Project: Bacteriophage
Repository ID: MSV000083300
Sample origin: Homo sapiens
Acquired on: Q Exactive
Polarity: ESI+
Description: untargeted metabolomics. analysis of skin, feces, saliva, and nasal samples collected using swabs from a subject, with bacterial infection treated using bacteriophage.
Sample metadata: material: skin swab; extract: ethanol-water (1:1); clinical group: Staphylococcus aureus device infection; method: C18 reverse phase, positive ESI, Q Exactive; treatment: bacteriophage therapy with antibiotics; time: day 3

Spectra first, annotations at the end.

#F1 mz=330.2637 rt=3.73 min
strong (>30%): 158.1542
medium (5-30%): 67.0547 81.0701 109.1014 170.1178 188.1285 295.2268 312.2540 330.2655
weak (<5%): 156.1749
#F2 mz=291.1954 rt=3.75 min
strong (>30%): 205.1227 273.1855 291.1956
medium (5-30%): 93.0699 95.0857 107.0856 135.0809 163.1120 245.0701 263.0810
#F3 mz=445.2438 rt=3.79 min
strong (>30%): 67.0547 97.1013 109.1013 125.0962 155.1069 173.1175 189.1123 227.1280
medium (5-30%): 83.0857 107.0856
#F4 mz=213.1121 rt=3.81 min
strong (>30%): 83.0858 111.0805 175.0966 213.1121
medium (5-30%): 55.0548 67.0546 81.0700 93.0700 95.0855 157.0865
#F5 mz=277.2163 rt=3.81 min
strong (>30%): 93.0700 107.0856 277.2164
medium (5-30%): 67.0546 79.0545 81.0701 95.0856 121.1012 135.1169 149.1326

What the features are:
F1 (330.2637): C18H36NO4+; most likely C18H35NO4 as [M+H]+. No structure assigned.
Peaks: m/z 67.0547 C5H7+; m/z 81.0701 C6H9+; m/z 109.1014 C8H13+; m/z 156.1749 C10H22N+; m/z 158.1542 C9H20NO+; m/z 170.1178 C9H16NO2+; m/z 188.1285 C9H18NO3+; m/z 295.2268 C18H31O3+ loss of H2O + NH3; m/z 312.2540 C18H34NO3+ loss of H2O; m/z 330.2655 C18H36NO4+ (precursor)
F2 (291.1954): Composition C18H27O3+; not identified further.
Peaks: m/z 93.0699 C7H9+; m/z 95.0857 C7H11+; m/z 107.0856 C8H11+; m/z 135.0809 C9H11O+; m/z 163.1120 C11H15O+; m/z 205.1227 C13H17O2+ loss of C5H10O; m/z 273.1855 C18H25O2+ loss of H2O; m/z 291.1956 C18H27O3+ (precursor)
F3 (445.2438): C22H37O9+; most likely C22H36O9 as [M+H]+. No structure assigned.
Peaks: m/z 67.0547 C5H7+; m/z 83.0857 C6H11+; m/z 97.1013 C7H13+; m/z 107.0856 C8H11+; m/z 109.1013 C8H13+; m/z 125.0962 C8H13O+; m/z 155.1069 C9H15O2+; m/z 173.1175 C9H17O3+; m/z 189.1123 C9H17O4+; m/z 227.1280 C12H19O4+
F4 (213.1121): Composition C11H17O4+; not identified further.
Peaks: m/z 55.0548 C4H7+; m/z 67.0546 C5H7+; m/z 81.0700 C6H9+; m/z 83.0858 C6H11+; m/z 93.0700 C7H9+; m/z 95.0855 C7H11+; m/z 111.0805 C7H11O+; m/z 157.0865 C8H13O3+ loss of C3H4O; m/z 175.0966 C8H15O4+ loss of C3H2; m/z 213.1121 C11H17O4+ (precursor)
F5 (277.2163): Composition C18H29O2+; not identified further.
Peaks: m/z 67.0546 C5H7+; m/z 79.0545 C6H7+; m/z 81.0701 C6H9+; m/z 93.0700 C7H9+; m/z 95.0856 C7H11+; m/z 107.0856 C8H11+; m/z 121.1012 C9H13+; m/z 135.1169 C10H15+; m/z 149.1326 C11H17+; m/z 277.2164 C18H29O2+ (precursor)
